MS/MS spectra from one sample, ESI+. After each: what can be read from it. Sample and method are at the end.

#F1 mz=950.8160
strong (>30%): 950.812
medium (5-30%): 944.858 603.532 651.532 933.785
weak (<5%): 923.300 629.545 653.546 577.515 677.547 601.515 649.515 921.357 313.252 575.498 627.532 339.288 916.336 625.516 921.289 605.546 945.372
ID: Level 3: TG 58:7 | C61H104O6 | [M+NH4]+. Retention time: 10.5 min.
Assigned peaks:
m/z 313.252 C22H33O+
m/z 339.288 C21H39O3+
m/z 575.498 C37H67O4+
m/z 577.515 C37H69O4+
m/z 601.515 C39H69O4+
m/z 603.532 C39H71O4+
m/z 627.532 C41H71O4+
m/z 629.545 C41H73O4+
m/z 649.515 C43H69O4+
m/z 651.532 C43H71O4+
m/z 653.546 C43H73O4+
m/z 677.547 C45H73O4+
m/z 933.785 C61H105O6+ (loss of NH3)
m/z 950.812 C61H108NO6+ precursor

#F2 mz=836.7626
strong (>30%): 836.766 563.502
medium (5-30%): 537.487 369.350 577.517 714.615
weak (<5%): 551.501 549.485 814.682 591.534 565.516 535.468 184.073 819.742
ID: [M+NH4]+ of TG 49:1, C52H98O6 (rule-based lipid annotation). Retention time: 10.5 min.
Assigned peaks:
m/z 369.350 C27H45+
m/z 537.487 C34H65O4+
m/z 549.485 C35H65O4+
m/z 551.501 C35H67O4+
m/z 563.502 C36H67O4+
m/z 565.516 C36H69O4+
m/z 577.517 C37H69O4+
m/z 591.534 C38H71O4+
m/z 836.766 C52H102NO6+ precursor

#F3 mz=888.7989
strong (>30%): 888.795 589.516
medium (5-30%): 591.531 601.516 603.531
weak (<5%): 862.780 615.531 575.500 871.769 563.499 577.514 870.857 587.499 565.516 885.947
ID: Level 3: TG 53:3 | C56H102O6 | [M+NH4]+. Retention time: 10.6 min.
Assigned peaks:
m/z 563.499 C36H67O4+
m/z 575.500 C37H67O4+
m/z 577.514 C37H69O4+
m/z 589.516 C38H69O4+
m/z 591.531 C38H71O4+
m/z 601.516 C39H69O4+
m/z 603.531 C39H71O4+
m/z 615.531 C40H71O4+
m/z 862.780 C54H104NO6+ (loss of C2H2)
m/z 871.769 C56H103O6+ (loss of NH3)
m/z 888.795 C56H106NO6+ precursor

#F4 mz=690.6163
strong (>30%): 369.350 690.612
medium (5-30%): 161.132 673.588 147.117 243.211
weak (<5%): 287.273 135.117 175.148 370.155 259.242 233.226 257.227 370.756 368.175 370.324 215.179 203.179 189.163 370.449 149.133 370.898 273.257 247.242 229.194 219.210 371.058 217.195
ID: [M+NH4]+ of CE 20:4, C47H76O2 (rule-based lipid annotation). Retention time: 10.6 min.
Assigned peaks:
m/z 135.117 C10H15+
m/z 147.117 C11H15+
m/z 161.132 C12H17+
m/z 175.148 C13H19+
m/z 233.226 C17H29+
m/z 243.211 C18H27+
m/z 257.227 C19H29+
m/z 259.242 C19H31+
m/z 287.273 C21H35+
m/z 369.350 C27H45+
m/z 673.588 C47H77O2+ (loss of NH3)
m/z 690.612 C47H80NO2+ precursor

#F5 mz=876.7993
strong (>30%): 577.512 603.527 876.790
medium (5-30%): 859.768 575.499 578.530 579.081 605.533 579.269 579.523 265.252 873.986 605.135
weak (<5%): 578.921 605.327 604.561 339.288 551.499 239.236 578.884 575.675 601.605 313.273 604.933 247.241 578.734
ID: Level 3: TG 52:2 | C55H102O6 | [M+NH4]+. Retention time: 10.6 min.
Assigned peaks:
m/z 265.252 C18H33O+
m/z 575.499 C37H67O4+
m/z 604.561 C39H74NO3+
m/z 859.768 C55H103O6+ (loss of NH3)
m/z 876.790 C55H106NO6+ precursor

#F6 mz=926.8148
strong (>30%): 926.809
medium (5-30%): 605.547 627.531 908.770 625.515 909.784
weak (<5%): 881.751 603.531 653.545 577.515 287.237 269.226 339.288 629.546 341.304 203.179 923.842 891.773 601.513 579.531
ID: [M+NH4]+ of TG 56:5, C59H104O6 (rule-based lipid annotation). Retention time: 10.6 min.
Assigned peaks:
m/z 203.179 C15H23+
m/z 269.226 C20H29+
m/z 287.237 C20H31O+
m/z 339.288 C21H39O3+
m/z 341.304 C21H41O3+
m/z 577.515 C37H69O4+
m/z 603.531 C39H71O4+
m/z 605.547 C39H73O4+
m/z 625.515 C41H69O4+
m/z 627.531 C41H71O4+
m/z 629.546 C41H73O4+
m/z 653.545 C43H73O4+
m/z 881.751 C57H101O6+ (loss of C2H7N)
m/z 909.784 C59H105O6+ (loss of NH3)
m/z 926.809 C59H108NO6+ precursor

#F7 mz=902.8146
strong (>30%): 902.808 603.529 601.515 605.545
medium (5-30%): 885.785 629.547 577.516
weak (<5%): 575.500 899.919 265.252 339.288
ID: Lipid: TG 54:3 (C57H104O6, [M+NH4]+). Retention time: 10.7 min.
Assigned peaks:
m/z 575.500 C37H67O4+
m/z 577.516 C37H69O4+
m/z 601.515 C39H69O4+
m/z 603.529 C39H71O4+
m/z 605.545 C39H73O4+
m/z 629.547 C41H73O4+
m/z 885.785 C57H105O6+ (loss of NH3)
m/z 902.808 C57H108NO6+ precursor

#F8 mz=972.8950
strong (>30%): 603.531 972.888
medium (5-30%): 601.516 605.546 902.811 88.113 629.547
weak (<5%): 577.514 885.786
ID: Composition C62H118NO6+; not identified further. (p = 0.95). Retention time: 10.7 min.
Assigned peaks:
m/z 601.516 C39H69O4+
m/z 603.531 C39H71O4+
m/z 605.546 C39H73O4+
m/z 629.547 C41H73O4+
m/z 902.811 C57H108NO6+ (loss of C5H10)
m/z 972.888 C62H118NO6+ precursor

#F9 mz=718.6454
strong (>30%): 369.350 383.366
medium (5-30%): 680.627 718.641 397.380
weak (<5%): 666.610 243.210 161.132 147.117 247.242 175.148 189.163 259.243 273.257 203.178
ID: [M+NH4]+ of CE 22:4, C49H80O2 (rule-based lipid annotation). Retention time: 10.9 min.
Assigned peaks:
m/z 369.350 C27H45+
m/z 383.366 C28H47+
m/z 397.380 C29H49+
m/z 718.641 C49H84NO2+ precursor

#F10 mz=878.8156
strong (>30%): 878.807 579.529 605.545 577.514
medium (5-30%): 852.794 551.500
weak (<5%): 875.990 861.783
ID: Lipid: TG 52:1 (C55H104O6, [M+NH4]+). Sum composition; the individual chains are not resolved. Retention time: 10.9 min.
Assigned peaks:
m/z 551.500 C35H67O4+
m/z 577.514 C37H69O4+
m/z 579.529 C37H71O4+
m/z 605.545 C39H73O4+
m/z 852.794 C53H106NO6+ (loss of C2H2)
m/z 878.807 C55H108NO6+ precursor

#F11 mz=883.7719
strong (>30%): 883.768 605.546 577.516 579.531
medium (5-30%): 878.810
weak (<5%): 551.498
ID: Ion formula probably C55H104NaO6+. Retention time: 10.9 min.

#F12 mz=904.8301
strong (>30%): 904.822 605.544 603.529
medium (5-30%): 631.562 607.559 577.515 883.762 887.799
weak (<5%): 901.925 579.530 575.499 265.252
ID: Level 3: TG 54:2 | C57H106O6 | [M+NH4]+. Retention time: 10.9 min.
Assigned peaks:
m/z 577.515 C37H69O4+
m/z 603.529 C39H71O4+
m/z 631.562 C41H75O4+
m/z 887.799 C57H107O6+ (loss of NH3)
m/z 904.822 C57H110NO6+ precursor

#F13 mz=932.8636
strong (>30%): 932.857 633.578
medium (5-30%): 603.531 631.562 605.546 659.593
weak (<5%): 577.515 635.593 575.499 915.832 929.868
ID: triacylglycerol; TG 56:2; C59H110O6; [M+NH4]+. Retention time: 11.1 min.
Assigned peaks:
m/z 575.499 C37H67O4+
m/z 577.515 C37H69O4+
m/z 603.531 C39H71O4+
m/z 605.546 C39H73O4+
m/z 631.562 C41H75O4+
m/z 633.578 C41H77O4+
m/z 635.593 C41H79O4+
m/z 659.593 C43H79O4+
m/z 932.857 C59H114NO6+ precursor

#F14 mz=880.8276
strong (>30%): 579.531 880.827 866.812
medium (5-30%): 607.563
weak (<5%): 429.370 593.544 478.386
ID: Composition C55H110NO6+; not identified further. Likely class: Glycerolipids. (p = 0.98). Retention time: 11.1 min.
Assigned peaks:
m/z 579.531 C37H71O4+
m/z 607.563 C39H75O4+
m/z 866.812 C54H108NO6+ (loss of CH2)
m/z 880.827 C55H110NO6+ precursor

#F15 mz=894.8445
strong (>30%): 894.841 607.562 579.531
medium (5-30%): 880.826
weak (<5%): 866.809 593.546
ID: [M+NH4]+ of TG 53:0, C56H108O6 (rule-based lipid annotation). Retention time: 11.1 min.
Assigned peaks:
m/z 579.531 C37H71O4+
m/z 593.546 C38H73O4+
m/z 607.562 C39H75O4+
m/z 866.809 C54H108NO6+ (loss of C2H4)
m/z 880.826 C55H110NO6+ (loss of CH2)
m/z 894.841 C56H112NO6+ precursor

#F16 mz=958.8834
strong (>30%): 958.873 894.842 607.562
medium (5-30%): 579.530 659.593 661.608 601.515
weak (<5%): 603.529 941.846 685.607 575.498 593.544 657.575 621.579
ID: Composition C61H116NO6+; not identified further. Likely class: Glycerolipids. (p = 0.97). Retention time: 11.2 min.
Assigned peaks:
m/z 575.498 C37H67O4+
m/z 579.530 C37H71O4+
m/z 593.544 C38H73O4+
m/z 601.515 C39H69O4+
m/z 603.529 C39H71O4+
m/z 607.562 C39H75O4+
m/z 659.593 C43H79O4+
m/z 661.608 C43H81O4+
m/z 685.607 C45H81O4+
m/z 894.842 C56H112NO6+ (loss of C5H4)
m/z 941.846 C61H113O6+ (loss of NH3)
m/z 958.873 C61H116NO6+ precursor

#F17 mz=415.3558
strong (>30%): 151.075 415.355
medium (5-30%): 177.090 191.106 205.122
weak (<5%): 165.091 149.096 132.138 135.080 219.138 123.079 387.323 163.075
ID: Composition C28H47O2+; not identified further. (p = 0.99). Retention time: 11.2 min.
Assigned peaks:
m/z 149.096 C10H13O+
m/z 151.075 C9H11O2+
m/z 165.091 C10H13O2+
m/z 177.090 C11H13O2+
m/z 191.106 C12H15O2+
m/z 205.122 C13H17O2+
m/z 415.355 C28H47O2+ precursor

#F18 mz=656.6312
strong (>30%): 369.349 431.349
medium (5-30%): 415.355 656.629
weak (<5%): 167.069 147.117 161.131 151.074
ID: Fragments are those of a cholesteryl ester. Mass fits CE 17:0, C44H78O2, as [M+NH4]+. Retention time: 11.2 min.
Assigned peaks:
m/z 369.349 C27H45+
m/z 415.355 C28H47O2+
m/z 656.629 C44H82NO2+ precursor

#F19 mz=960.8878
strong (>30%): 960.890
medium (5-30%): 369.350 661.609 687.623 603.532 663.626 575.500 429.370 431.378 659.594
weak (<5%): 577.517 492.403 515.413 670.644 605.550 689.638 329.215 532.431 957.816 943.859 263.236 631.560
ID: Composition C61H118NO6+; not identified further. Likely class: Glycerolipids. (p = 0.98). Retention time: 11.4 min.
Assigned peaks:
m/z 369.350 C27H45+
m/z 429.370 C29H49O2+
m/z 492.403 C30H54NO4+
m/z 575.500 C37H67O4+
m/z 577.517 C37H69O4+
m/z 603.532 C39H71O4+
m/z 605.550 C39H73O4+
m/z 659.594 C43H79O4+
m/z 661.609 C43H81O4+
m/z 663.626 C43H83O4+
m/z 670.644 C45H84NO2+
m/z 687.623 C45H83O4+
m/z 689.638 C45H85O4+
m/z 960.890 C61H118NO6+ precursor

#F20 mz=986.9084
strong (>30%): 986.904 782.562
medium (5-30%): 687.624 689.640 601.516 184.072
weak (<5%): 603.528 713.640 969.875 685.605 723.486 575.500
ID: triacylglycerol; TG 60:3; C63H116O6; [M+NH4]+. Retention time: 11.5 min.
Assigned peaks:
m/z 601.516 C39H69O4+
m/z 687.624 C45H83O4+
m/z 689.640 C45H85O4+
m/z 713.640 C47H85O4+
m/z 986.904 C63H120NO6+ precursor

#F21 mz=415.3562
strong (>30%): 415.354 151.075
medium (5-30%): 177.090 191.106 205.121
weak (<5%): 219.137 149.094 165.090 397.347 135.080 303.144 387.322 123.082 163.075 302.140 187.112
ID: Composition C28H47O2+; not identified further. (p = 0.99). Retention time: 11.9 min.
Assigned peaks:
m/z 151.075 C9H11O2+
m/z 165.090 C10H13O2+
m/z 177.090 C11H13O2+
m/z 191.106 C12H15O2+
m/z 205.121 C13H17O2+
m/z 219.137 C14H19O2+
m/z 415.354 C28H47O2+ precursor

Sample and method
Sample metadata: run type: pooled QC
Project: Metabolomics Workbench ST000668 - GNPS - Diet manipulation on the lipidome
